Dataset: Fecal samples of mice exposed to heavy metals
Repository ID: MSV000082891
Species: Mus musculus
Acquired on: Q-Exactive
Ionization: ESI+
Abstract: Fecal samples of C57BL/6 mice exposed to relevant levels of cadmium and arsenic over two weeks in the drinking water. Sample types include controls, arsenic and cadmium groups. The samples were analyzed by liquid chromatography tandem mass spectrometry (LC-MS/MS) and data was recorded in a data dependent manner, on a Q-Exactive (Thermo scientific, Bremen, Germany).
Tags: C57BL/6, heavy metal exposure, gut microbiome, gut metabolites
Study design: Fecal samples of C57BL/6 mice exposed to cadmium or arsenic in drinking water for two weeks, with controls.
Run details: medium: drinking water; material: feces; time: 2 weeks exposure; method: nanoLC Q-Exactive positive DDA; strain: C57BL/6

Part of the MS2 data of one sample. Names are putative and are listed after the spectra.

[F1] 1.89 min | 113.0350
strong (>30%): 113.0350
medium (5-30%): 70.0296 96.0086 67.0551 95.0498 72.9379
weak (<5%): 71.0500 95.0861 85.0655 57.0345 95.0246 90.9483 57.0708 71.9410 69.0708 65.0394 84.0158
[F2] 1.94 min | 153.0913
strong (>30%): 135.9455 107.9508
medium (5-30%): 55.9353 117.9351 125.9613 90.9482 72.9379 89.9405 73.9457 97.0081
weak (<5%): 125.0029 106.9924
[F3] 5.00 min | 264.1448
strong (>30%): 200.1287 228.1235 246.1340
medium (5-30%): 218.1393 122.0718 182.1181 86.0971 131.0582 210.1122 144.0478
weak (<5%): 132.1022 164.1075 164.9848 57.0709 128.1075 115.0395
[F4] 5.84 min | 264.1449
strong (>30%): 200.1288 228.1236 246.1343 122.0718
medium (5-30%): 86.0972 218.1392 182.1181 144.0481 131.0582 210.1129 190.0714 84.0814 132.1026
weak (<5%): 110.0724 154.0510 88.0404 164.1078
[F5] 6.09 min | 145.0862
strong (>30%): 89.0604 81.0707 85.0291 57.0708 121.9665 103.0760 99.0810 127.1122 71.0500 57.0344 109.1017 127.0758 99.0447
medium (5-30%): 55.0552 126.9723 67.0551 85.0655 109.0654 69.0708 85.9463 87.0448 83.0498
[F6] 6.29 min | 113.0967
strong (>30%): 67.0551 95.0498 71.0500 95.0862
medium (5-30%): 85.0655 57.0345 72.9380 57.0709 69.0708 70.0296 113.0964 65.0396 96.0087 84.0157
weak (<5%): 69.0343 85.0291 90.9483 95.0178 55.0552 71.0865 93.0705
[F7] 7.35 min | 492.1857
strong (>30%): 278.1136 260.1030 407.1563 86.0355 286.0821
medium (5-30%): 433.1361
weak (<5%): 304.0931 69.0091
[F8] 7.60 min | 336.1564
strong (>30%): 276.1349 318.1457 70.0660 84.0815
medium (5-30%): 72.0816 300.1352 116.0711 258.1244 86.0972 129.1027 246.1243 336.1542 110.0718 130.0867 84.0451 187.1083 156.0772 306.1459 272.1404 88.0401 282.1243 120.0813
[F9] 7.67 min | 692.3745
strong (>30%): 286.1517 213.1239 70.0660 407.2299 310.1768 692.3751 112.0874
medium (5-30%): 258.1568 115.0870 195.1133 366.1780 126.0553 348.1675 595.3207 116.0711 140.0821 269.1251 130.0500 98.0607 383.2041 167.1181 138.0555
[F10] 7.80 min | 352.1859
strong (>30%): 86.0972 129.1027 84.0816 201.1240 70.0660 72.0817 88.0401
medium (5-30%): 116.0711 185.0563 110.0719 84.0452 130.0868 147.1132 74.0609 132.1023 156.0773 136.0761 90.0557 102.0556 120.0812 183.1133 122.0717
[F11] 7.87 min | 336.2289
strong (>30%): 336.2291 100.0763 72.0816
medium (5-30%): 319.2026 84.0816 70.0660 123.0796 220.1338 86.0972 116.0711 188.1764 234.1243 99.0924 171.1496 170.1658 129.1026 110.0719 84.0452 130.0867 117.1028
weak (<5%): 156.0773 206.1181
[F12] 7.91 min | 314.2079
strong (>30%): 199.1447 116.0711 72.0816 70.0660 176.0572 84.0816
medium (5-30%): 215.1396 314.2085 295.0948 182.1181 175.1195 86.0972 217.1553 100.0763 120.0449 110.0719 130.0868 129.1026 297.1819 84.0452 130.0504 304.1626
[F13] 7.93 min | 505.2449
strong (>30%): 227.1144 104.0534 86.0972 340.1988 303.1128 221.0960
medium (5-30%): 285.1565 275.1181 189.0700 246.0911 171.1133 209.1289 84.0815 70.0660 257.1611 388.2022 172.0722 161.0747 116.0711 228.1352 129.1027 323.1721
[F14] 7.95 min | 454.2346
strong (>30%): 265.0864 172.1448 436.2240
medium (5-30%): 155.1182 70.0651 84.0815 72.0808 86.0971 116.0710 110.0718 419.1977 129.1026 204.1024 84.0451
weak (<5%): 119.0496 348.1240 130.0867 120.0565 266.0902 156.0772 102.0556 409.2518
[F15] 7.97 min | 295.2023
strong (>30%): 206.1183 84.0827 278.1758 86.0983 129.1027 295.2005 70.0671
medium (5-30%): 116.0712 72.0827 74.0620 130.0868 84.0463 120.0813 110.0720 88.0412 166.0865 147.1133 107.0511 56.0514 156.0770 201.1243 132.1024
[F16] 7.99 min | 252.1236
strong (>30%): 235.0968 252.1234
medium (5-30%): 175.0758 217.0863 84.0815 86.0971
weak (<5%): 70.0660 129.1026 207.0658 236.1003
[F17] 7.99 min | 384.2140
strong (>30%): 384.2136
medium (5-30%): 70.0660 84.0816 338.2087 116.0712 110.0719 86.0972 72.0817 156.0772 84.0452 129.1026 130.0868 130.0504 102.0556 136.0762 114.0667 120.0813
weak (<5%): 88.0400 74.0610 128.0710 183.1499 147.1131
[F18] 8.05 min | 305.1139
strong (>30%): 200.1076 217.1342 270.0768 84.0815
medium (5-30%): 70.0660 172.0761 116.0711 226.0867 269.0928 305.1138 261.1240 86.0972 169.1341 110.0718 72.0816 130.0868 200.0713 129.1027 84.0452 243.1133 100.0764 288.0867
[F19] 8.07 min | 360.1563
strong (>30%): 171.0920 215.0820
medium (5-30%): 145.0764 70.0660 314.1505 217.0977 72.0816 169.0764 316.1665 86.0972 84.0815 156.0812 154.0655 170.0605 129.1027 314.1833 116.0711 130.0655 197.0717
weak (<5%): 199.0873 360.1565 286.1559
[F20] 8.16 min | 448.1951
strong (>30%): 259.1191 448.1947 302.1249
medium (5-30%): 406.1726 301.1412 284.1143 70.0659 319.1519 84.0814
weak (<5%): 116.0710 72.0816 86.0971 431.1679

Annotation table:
F1 (113.0350): C4H5N2O2+; most likely C4H4N2O2 as [M+H]+. No structure assigned.
Candidates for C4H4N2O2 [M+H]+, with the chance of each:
- Uracil, O=c1cc[nH]c(=O)[nH]1 0.48
- other 0.52
Peaks:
- 113.0350 precursor
- 96.0086 C4H2NO2+
- 95.0246 C4H3N2O+
- 70.0296 C3H4NO+
- 57.0345 C3H5O+
F2 (153.0913): No annotation.
F3 (264.1448): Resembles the [M+H]+ spectrum of a known compound (CC(C)CC(NC(C=O)C(O)C(O)C(O)CO)C(=O)O, m/z 294.1547); the precursor differs by -CH2O. So [M+H]+ of C11H21NO6. The link is tentative.
Peaks:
- 246.1340 C11H20NO5+
- 228.1235 C11H18NO4+
- 218.1393 C10H20NO4+
- 200.1287 C10H18NO3+
- 182.1181 C10H16NO2+
- 164.1075 C10H14NO+
- 132.1022 C6H14NO2+
- 128.1075 C7H14NO+
- 86.0971 C5H12N+
F4 (264.1449): C11H22NO6+; most likely C11H21NO6 as [M+H]+. No structure assigned. Likely class: Carboxylic acids and derivatives.
Candidates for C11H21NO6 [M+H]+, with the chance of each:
- CC(C)CC(NCC(=O)C(O)C(O)CO)C(=O)O 0.11
- CC(C)CC(NCC1(O)OCC(O)C1O)C(=O)O (in silico) 0.06
- other 0.83
Peaks:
- 246.1343 C11H20NO5+
- 228.1236 C11H18NO4+
- 218.1392 C10H20NO4+
- 210.1129 C11H16NO3+
- 200.1288 C10H18NO3+
- 190.0714 C7H12NO5+
- 182.1181 C10H16NO2+
- 132.1026 C6H14NO2+
- 86.0972 C5H12N+
- 84.0814 C5H10N+
F5 (145.0862): C7H13O3+; most likely C7H12O3 as [M+H]+. No structure assigned.
Peaks:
- 127.0758 C7H11O2+
- 109.0654 C7H9O+
- 103.0760 C5H11O2+
- 99.0810 C6H11O+
- 99.0447 C5H7O2+
- 89.0604 C4H9O2+
- 87.0448 C4H7O2+
- 85.0655 C5H9O+
- 85.0291 C4H5O2+
- 83.0498 C5H7O+
- 81.0707 C6H9+
- 71.0500 C4H7O+
- 69.0708 C5H9+
- 67.0551 C5H7+
- 57.0708 C4H9+
- 57.0344 C3H5O+
- 55.0552 C4H7+
F6 (113.0967): Composition C7H13O+; not identified further.
Peaks:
- 113.0964 precursor
- 95.0862 C7H11+
- 85.0655 C5H9O+
- 71.0500 C4H7O+
- 69.0708 C5H9+
- 69.0343 C4H5O+
- 67.0551 C5H7+
- 65.0396 C5H5+
- 57.0709 C4H9+
- 57.0345 C3H5O+
F7 (492.1857): Not annotated.
F8 (336.1564): Best formula C16H21N3O5 as [M+H]+; not identified further.
Peaks:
- 336.1542 precursor
- 318.1457 C16H20N3O4+
- 306.1459 C15H20N3O4+
- 300.1352 C16H18N3O3+
- 282.1243 C16H16N3O2+
- 276.1349 C14H18N3O3+
- 272.1404 C15H18N3O2+
- 258.1244 C14H16N3O2+
- 246.1243 C13H16N3O2+
- 187.1083 C8H15N2O3+
- 156.0772 C6H10N3O2+
- 130.0867 C6H12NO2+
- 129.1027 C6H13N2O+
- 120.0813 C8H10N+
- 116.0711 C5H10NO2+
- 110.0718 C5H8N3+
- 88.0401 C3H6NO2+
- 86.0972 C5H12N+
- 84.0815 C5H10N+
- 84.0451 C4H6NO+
- 72.0816 C4H10N+
- 70.0660 C4H8N+
F9 (692.3745): C31H50N9O9+; most likely C31H49N9O9 as [M+H]+. No structure assigned.
Peaks:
- 692.3751 precursor
- 595.3207 C26H43N8O8+
- 310.1768 C15H24N3O4+
- 258.1568 C10H20N5O3+
- 213.1239 C10H17N2O3+
- 195.1133 C10H15N2O2+
- 167.1181 C9H15N2O+
- 140.0821 C6H10N3O+
- 138.0555 C7H8NO2+
- 130.0500 C5H8NO3+
- 126.0553 C6H8NO2+
- 116.0711 C5H10NO2+
- 115.0870 C5H11N2O+
- 112.0874 C5H10N3+
- 98.0607 C5H8NO+
- 70.0660 C4H8N+
F10 (352.1859): C17H26N3O5+; most likely C17H25N3O5 as [M+H]+. No structure assigned.
Candidates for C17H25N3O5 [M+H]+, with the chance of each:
- Gly-Leu-Tyr, CC(C)CC(NC(=O)CN)C(=O)NC(Cc1ccc(O)cc1)C(=O)O 0.14
- Gly-Ile-Tyr, CCC(C)C(NC(=O)CN)C(=O)NC(Cc1ccc(O)cc1)C(=O)O 0.05
- other 0.81
Peaks:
- 201.1240 C9H17N2O3+
- 185.0563 C7H9N2O4+
- 183.1133 C9H15N2O2+
- 156.0773 C6H10N3O2+
- 147.1132 C6H15N2O2+
- 136.0761 C8H10NO+
- 132.1023 C6H14NO2+
- 130.0868 C6H12NO2+
- 129.1027 C6H13N2O+
- 122.0717 C6H8N3+
- 120.0812 C8H10N+
- 116.0711 C5H10NO2+
- 110.0719 C5H8N3+
- 102.0556 C4H8NO2+
- 90.0557 C3H8NO2+
- 88.0401 C3H6NO2+
- 86.0972 C5H12N+
- 84.0816 C5H10N+
- 84.0452 C4H6NO+
- 74.0609 C3H8NO+
- 72.0817 C4H10N+
- 70.0660 C4H8N+
F11 (336.2289): C18H30N3O3+; most likely C18H29N3O3 as [M+H]+. No structure assigned.
Candidates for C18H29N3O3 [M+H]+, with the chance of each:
- CC(=O)NCCCNCCCCNC(=O)CCc1ccc(O)cc1 (in silico) 0.13
- CC(=O)NCCCCNCCCNC(=O)CCc1ccc(O)cc1 (in silico) 0.03
- other 0.84
Peaks:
- 336.2291 precursor
- 319.2026 C18H27N2O3+
- 234.1243 C12H16N3O2+
- 220.1338 C13H18NO2+
- 206.1181 C12H16NO2+
- 188.1764 C9H22N3O+
- 171.1496 C9H19N2O+
- 170.1658 C9H20N3+
- 156.0773 C6H10N3O2+
- 130.0867 C6H12NO2+
- 129.1026 C6H13N2O+
- 123.0796 C6H9N3+•
- 117.1028 C5H13N2O+
- 116.0711 C5H10NO2+
- 110.0719 C5H8N3+
- 100.0763 C5H10NO+
- 99.0924 C5H11N2+
- 86.0972 C5H12N+
- 84.0816 C5H10N+
- 84.0452 C4H6NO+
- 72.0816 C4H10N+
- 70.0660 C4H8N+
F12 (314.2079): C15H28N3O4+; most likely C15H27N3O4 as [M+H]+. No structure assigned.
Peaks:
- 314.2085 precursor
- 297.1819 C15H25N2O4+
- 217.1553 C10H21N2O3+
- 215.1396 C10H19N2O3+
- 199.1447 C10H19N2O2+
- 182.1181 C10H16NO2+
- 130.0868 C6H12NO2+
- 130.0504 C5H8NO3+
- 129.1026 C6H13N2O+
- 120.0449 C7H6NO+
- 116.0711 C5H10NO2+
- 110.0719 C5H8N3+
- 100.0763 C5H10NO+
- 86.0972 C5H12N+
- 84.0816 C5H10N+
- 84.0452 C4H6NO+
- 72.0816 C4H10N+
- 70.0660 C4H8N+
F13 (505.2449): C20H37N6O7S+; most likely C20H36N6O7S as [M+H]+. No structure assigned.
Peaks:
- 388.2022 C16H30N5O4S+
- 340.1988 C15H26N5O4+
- 323.1721 C15H23N4O4+
- 303.1128 C11H19N4O4S+
- 285.1565 C12H21N4O4+
- 257.1611 C11H21N4O3+
- 228.1352 C10H18N3O3+
- 221.0960 C8H17N2O3S+
- 209.1289 C11H17N2O2+
- 172.0722 C6H10N3O3+
- 171.1133 C8H15N2O2+
- 161.0747 C6H13N2OS+
- 129.1027 C6H13N2O+
- 116.0711 C5H10NO2+
- 104.0534 C4H10NS+
- 86.0972 C5H12N+
- 84.0815 C5H10N+
- 70.0660 C4H8N+
F14 (454.2346): Formula only (level 4): C25H31N3O5, [M+H]+.
Peaks:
- 436.2240 C25H30N3O4+
- 419.1977 C25H27N2O4+
- 265.0864 C17H13O3+
- 204.1024 C12H14NO2+
- 172.1448 C8H18N3O+
- 155.1182 C8H15N2O+
- 130.0867 C6H12NO2+
- 129.1026 C6H13N2O+
- 120.0565 C6H6N3+
- 119.0496 C8H7O+
- 116.0710 C5H10NO2+
- 110.0718 C5H8N3+
- 86.0971 C5H12N+
- 84.0815 C5H10N+
- 84.0451 C4H6NO+
- 72.0808 C4H10N+
- 70.0651 C4H8N+
F15 (295.2023): Composition C16H27N2O3+; not identified further. Possibly formed in the source.
Peaks:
- 295.2005 precursor
- 278.1758 C16H24NO3+
- 206.1183 C12H16NO2+
- 201.1243 C9H17N2O3+
- 166.0865 C9H12NO2+
- 147.1133 C6H15N2O2+
- 132.1024 C6H14NO2+
- 130.0868 C6H12NO2+
- 129.1027 C6H13N2O+
- 120.0813 C8H10N+
- 116.0712 C5H10NO2+
F16 (252.1236): Composition C13H18NO4+; not identified further.
Peaks:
- 252.1234 precursor
- 235.0968 C13H15O4+
- 217.0863 C13H13O3+
- 175.0758 C11H11O2+
- 86.0971 C5H12N+
- 84.0815 C5H10N+
- 70.0660 C4H8N+
F17 (384.2140): C18H30N3O6+; most likely C18H29N3O6 as [M+H]+. No structure assigned.
Candidates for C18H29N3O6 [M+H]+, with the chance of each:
- CCCNC(=O)C1OC1C(=O)NC(C(=O)N1CCCC1C(=O)O)C(C)CC 0.19
- other 0.81
Peaks:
- 384.2136 precursor
- 338.2087 C17H28N3O4+
- 183.1499 C10H19N2O+
- 156.0772 C6H10N3O2+
- 147.1131 C6H15N2O2+
- 136.0762 C8H10NO+
- 130.0868 C6H12NO2+
- 130.0504 C5H8NO3+
- 129.1026 C6H13N2O+
- 128.0710 C6H10NO2+
- 120.0813 C8H10N+
- 116.0712 C5H10NO2+
- 114.0667 C4H8N3O+
- 110.0719 C5H8N3+
- 102.0556 C4H8NO2+
- 88.0400 C3H6NO2+
- 86.0972 C5H12N+
- 84.0816 C5H10N+
- 84.0452 C4H6NO+
- 74.0610 C3H8NO+
- 72.0817 C4H10N+
- 70.0660 C4H8N+
F18 (305.1139): Tentative composition C15H17N2O5+.
Peaks:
- 305.1138 precursor
- 288.0867 C15H14NO5+
- 270.0768 C15H12NO4+
- 269.0928 C15H13N2O3+
- 261.1240 C14H17N2O3+
- 243.1133 C14H15N2O2+
- 226.0867 C14H12NO2+
- 217.1342 C13H17N2O+
- 200.1076 C13H14NO+
- 200.0713 C12H10NO2+
- 172.0761 C11H10NO+
- 130.0868 C6H12NO2+
- 116.0711 C5H10NO2+
- 100.0764 C5H10NO+
- 86.0972 C5H12N+
- 84.0815 C5H10N+
- 84.0452 C4H6NO+
- 72.0816 C4H10N+
- 70.0660 C4H8N+
F19 (360.1563): C18H22N3O5+; most likely C18H21N3O5 as [M+H]+. No structure assigned.
Candidates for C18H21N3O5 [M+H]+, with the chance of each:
- CC(C)C(NC(=O)C1Cc2c([nH]c3ccccc23)C(C(=O)O)N1)C(=O)O (in silico) 0.10
- other 0.90
Peaks:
- 360.1565 precursor
- 316.1665 C17H22N3O3+
- 314.1505 C17H20N3O3+
- 217.0977 C12H13N2O2+
- 215.0820 C12H11N2O2+
- 199.0873 C12H11N2O+
- 197.0717 C12H9N2O+
- 171.0920 C11H11N2+
- 170.0605 C11H8NO+
- 169.0764 C11H9N2+
- 156.0812 C11H10N+
- 154.0655 C11H8N+
- 145.0764 C9H9N2+
- 130.0655 C9H8N+
- 129.1027 C6H13N2O+
- 116.0711 C5H10NO2+
- 86.0972 C5H12N+
- 84.0815 C5H10N+
- 72.0816 C4H10N+
- 70.0660 C4H8N+
F20 (448.1951): C19H26N7O6+; most likely C19H25N7O6 as [M+H]+. No structure assigned. Likely class: Carboxylic acids and derivatives.
Candidates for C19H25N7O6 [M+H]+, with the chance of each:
- NC1=NC2NCC(CNc3ccc(C(=O)NC(CCC(=O)O)C(=O)O)cc3)NC2C(=O)N1 0.14
- NC1(CNc2ccc(C(=O)NC(CCC(=O)O)C(=O)O)cc2)NC(=O)C2=C(NCCN2)N1 0.03
- other 0.83
Peaks:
- 448.1947 precursor
- 406.1726 C18H24N5O6+
- 319.1519 C14H19N6O3+
- 302.1249 C14H16N5O3+
- 84.0814 C5H10N+
- 70.0659 C4H8N+
